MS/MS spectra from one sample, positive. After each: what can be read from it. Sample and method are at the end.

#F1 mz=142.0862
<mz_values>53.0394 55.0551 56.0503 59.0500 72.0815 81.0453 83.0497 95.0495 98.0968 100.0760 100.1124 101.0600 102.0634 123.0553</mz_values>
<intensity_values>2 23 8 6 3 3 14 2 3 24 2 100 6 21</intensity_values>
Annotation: The ion is C7H12NO2+. Retention time: 9.6 min. Energy setting: 30.

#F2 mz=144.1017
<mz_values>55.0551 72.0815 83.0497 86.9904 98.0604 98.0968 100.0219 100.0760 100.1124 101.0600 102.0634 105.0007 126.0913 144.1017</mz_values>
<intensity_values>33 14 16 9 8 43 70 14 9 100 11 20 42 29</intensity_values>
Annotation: The ion is C7H14NO2+. Retention time: 9.6 min. Energy setting: 30.

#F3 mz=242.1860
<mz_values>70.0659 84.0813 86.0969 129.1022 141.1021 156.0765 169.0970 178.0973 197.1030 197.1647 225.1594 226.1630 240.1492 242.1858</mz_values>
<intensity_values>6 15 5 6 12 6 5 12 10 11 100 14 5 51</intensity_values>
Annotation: Ion C12H24N3O2+, likely [M+H]+ of C12H23N3O2; structure open. Retention time: 9.6 min. Energy setting: 30.
Ranked candidates for C12H23N3O2 [M+H]+: 3-(4-aminobutyl)-6-(2-methylpropyl)piperazine-2,5-dione, CC(C)CC1NC(=O)C(CCCCN)NC1=O 0.40; 3-(4-aminobutyl)-6-[(2S)-butan-2-yl]piperazine-2,5-dione, CCC(C)C1NC(=O)C(CCCCN)NC1=O (in silico) 0.10; none of these 0.50

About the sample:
Source: Mus musculus gut microbiota
Instrument: Thermo Q Exactive Orbitrap
Run details: time: 24 h; dose: 4 g/L; material: culture medium of fecal microbiota; treatment: 13C-cellulose; method: HILIC positive mode; chromatography: HILIC; SeQuant ZIC-HILIC (150 x 2.1mm, 5um)
Data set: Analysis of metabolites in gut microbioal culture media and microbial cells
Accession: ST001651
